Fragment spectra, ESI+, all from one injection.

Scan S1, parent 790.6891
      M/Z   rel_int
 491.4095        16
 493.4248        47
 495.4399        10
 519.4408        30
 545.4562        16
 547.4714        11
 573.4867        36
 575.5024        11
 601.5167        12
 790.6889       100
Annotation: Lipid: TG 46:3 (C49H88O6, [M+NH4]+). Observed at 9.7 min.

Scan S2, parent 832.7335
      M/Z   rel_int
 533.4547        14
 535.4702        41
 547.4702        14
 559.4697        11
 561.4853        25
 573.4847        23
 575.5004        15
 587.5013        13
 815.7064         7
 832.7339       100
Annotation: triacylglycerol; TG 49:3; C52H94O6; [M+NH4]+. Only the total of carbons and double bonds is known. Observed at 10.1 min.

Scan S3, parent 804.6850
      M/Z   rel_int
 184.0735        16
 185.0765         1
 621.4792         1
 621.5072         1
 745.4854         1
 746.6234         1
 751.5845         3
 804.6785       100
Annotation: ether phosphatidylcholine; PC O-38:0; C46H94NO7P; [M+H]+. Sum composition; the individual chains are not resolved. Observed at 8.9 min.

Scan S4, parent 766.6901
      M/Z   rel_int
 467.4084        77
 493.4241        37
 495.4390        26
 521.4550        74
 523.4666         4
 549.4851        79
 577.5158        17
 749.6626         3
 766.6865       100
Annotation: triacylglycerol; TG 44:1; C47H88O6; [M+NH4]+. Observed at 9.8 min.

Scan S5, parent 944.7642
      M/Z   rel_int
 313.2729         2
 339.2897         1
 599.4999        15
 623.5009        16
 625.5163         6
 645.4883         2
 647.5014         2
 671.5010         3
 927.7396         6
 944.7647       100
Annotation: [M+NH4]+ of TG 58:10, C61H98O6 (rule-based lipid annotation). Observed at 10.1 min.

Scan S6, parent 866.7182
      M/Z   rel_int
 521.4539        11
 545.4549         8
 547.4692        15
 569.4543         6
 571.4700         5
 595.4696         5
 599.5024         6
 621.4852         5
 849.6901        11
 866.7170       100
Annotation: Level 4: C55H96NO6+. Observed at 9.8 min.

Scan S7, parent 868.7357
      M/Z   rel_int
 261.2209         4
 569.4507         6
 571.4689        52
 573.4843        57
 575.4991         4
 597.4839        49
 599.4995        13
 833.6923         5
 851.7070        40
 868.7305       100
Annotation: Level 4: C55H98NO6+. Observed at 9.9 min.

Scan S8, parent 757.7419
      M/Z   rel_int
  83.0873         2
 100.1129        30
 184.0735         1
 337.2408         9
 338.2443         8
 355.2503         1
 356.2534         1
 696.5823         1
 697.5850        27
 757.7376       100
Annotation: No annotation. Observed at 9.3 min.

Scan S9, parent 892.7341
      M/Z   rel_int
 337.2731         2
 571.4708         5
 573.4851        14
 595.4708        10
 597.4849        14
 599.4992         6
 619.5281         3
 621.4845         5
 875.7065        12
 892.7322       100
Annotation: Precursor ion composition C57H98NO6+; no structure assigned. Observed at 9.8 min.

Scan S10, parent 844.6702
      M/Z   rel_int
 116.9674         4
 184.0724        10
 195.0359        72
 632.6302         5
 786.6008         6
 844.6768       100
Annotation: Unknown. Observed at 9.0 min.

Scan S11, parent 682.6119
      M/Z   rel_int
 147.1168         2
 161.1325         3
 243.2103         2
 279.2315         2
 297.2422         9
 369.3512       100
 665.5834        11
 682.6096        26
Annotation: Lipid CE 18:2;O (C45H76O3, [M+NH4]+); chains and positions are not fixed. (p = 0.99). Observed at 9.7 min.

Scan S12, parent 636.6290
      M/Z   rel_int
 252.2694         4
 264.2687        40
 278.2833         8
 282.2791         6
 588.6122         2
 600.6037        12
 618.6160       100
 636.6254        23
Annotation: [M+H]+ of Cer 18:1;O2/23:0, C41H81NO3 (rule-based lipid annotation). Observed at 8.7 min.

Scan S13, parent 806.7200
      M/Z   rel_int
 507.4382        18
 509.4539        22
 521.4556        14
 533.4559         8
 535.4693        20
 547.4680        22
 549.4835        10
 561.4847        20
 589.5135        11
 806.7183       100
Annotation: triacylglycerol; TG 47:2; C50H92O6; [M+NH4]+. Observed at 10.1 min.

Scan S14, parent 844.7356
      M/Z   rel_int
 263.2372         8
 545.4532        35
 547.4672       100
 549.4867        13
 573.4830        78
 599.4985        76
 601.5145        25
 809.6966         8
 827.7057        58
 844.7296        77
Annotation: Formula only (level 4): ion C53H98NO6+; adduct uncertain. Observed at 10.0 min.

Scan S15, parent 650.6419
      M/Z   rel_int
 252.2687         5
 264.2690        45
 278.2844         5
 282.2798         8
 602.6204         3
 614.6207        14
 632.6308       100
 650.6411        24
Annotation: [M+H]+ of Cer 18:1;O2/24:0, C42H83NO3 (rule-based lipid annotation). Observed at 8.9 min.

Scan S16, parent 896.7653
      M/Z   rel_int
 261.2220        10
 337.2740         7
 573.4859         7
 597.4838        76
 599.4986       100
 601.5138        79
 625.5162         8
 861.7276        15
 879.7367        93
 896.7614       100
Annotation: Formula only (level 4): ion C57H102NO6+; adduct uncertain. Observed at 10.1 min.

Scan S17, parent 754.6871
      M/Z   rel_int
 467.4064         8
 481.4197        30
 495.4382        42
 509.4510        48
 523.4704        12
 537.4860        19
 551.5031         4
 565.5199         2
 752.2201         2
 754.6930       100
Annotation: Lipid: TG 43:0 (C46H88O6, [M+NH4]+). Observed at 9.9 min.

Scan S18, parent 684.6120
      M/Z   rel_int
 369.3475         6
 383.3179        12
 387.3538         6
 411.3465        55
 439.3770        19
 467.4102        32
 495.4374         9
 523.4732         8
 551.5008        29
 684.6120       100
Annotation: Lipid: TG 38:0 (C41H78O6, [M+NH4]+). Observed at 9.2 min.

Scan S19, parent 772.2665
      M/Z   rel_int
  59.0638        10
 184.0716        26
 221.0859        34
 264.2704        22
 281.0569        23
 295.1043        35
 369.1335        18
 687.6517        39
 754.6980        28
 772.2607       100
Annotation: Unknown. Observed at 9.1 min.

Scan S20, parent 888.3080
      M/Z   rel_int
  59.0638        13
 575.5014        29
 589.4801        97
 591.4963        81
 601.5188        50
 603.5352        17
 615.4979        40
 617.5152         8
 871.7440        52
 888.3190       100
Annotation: No annotation. Observed at 9.4 min.

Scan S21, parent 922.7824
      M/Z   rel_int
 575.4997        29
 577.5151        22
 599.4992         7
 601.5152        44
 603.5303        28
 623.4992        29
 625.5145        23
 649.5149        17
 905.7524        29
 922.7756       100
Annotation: Level 4: C59H104NO6+. Observed at 10.3 min.

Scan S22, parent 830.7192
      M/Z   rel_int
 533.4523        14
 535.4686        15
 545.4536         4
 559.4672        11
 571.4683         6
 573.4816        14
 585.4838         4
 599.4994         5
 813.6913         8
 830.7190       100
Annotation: Level 4: C52H96NO6+. Observed at 9.9 min.

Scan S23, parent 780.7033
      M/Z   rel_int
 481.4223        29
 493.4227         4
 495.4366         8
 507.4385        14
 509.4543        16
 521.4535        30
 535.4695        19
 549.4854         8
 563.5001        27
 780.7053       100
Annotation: triacylglycerol; TG 45:1; C48H90O6; [M+NH4]+. Observed at 10.0 min.

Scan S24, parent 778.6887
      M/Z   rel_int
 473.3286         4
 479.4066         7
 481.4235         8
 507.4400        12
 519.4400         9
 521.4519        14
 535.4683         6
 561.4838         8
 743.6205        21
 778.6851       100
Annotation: Level 3: TG 45:2 | C48H88O6 | [M+NH4]+. Observed at 9.8 min.

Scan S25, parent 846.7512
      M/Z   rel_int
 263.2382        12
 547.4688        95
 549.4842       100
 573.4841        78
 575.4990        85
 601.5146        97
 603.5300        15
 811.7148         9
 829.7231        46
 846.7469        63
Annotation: Level 4: C53H100NO6+. Observed at 10.2 min.

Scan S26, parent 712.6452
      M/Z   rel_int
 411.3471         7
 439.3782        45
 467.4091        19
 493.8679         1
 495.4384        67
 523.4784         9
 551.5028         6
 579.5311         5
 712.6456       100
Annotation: triacylglycerol; TG 40:0; C43H82O6; [M+NH4]+. Observed at 9.6 min.

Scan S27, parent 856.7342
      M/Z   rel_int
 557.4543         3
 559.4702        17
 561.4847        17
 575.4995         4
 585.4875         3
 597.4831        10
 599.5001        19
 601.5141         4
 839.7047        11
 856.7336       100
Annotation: Level 4: C54H98NO6+. Observed at 10.0 min.

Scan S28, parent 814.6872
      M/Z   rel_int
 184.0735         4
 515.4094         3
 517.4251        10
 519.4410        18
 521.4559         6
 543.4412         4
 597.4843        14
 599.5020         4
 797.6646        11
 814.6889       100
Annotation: triacylglycerol; TG 48:5; C51H88O6; [M+NH4]+. Observed at 9.6 min.

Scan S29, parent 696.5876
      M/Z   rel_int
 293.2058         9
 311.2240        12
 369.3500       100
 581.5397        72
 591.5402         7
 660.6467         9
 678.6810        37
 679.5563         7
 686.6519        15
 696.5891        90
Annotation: The ion is C45H78NO4+. Class: Steroids and steroid derivatives. (p = 0.96). Observed at 9.1 min.

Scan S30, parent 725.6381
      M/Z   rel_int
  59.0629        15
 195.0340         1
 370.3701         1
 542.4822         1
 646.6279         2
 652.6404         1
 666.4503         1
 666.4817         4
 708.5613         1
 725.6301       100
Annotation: No annotation. Observed at 9.2 min.

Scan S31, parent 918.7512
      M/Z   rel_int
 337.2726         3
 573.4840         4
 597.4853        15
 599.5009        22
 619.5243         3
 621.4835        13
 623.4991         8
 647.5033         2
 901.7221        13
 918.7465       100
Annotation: Precursor ion composition C59H100NO6+; no structure assigned. Observed at 9.9 min.

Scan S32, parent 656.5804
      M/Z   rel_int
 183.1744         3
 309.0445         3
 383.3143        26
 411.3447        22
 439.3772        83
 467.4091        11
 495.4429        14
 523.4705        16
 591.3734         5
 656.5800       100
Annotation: [M+NH4]+ of TG 36:0, C39H74O6 (rule-based lipid annotation). Observed at 8.8 min.

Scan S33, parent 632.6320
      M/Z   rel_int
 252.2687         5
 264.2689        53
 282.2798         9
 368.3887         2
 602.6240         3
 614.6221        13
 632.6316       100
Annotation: The ion is C42H82NO2+. Class: Sphingolipids. (p = 1.00). Observed at 9.0 min.

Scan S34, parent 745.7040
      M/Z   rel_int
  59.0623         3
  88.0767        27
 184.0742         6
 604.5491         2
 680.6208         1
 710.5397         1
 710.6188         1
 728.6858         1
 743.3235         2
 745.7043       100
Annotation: No confident match or formula. Observed at 9.3 min.

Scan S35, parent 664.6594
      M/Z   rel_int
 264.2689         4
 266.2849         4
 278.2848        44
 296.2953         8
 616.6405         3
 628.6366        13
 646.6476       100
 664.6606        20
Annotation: Ion C43H86NO3+, likely [M+H]+ of C43H85NO3; structure open. Class: Sphingolipids. (p = 0.99). Observed at 9.1 min.

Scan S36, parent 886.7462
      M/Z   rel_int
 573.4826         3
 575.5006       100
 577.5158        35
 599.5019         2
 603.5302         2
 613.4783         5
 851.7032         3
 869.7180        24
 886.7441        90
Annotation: Tentative composition C55H100NO7+. Observed at 9.8 min.

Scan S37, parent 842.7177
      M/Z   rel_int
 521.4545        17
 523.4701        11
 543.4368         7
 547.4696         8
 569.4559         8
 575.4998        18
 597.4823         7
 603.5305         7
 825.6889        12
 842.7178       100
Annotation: Formula only (level 4): ion C53H96NO6+; adduct uncertain. Observed at 9.9 min.

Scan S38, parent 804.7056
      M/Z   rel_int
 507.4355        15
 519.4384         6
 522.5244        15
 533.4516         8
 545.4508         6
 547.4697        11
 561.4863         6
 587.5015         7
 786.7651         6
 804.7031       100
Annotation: The ion is C50H94NO6+. Class: Glycerolipids. (p = 0.98). Observed at 9.8 min.

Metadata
Organism or sample type: Homo sapiens
Study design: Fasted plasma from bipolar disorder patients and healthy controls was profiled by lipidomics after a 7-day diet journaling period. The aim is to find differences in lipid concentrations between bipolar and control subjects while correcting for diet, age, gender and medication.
Sample: material: fasted plasma; method: positive mode QTOF; clinical group: bipolar disorder (type I)
Title: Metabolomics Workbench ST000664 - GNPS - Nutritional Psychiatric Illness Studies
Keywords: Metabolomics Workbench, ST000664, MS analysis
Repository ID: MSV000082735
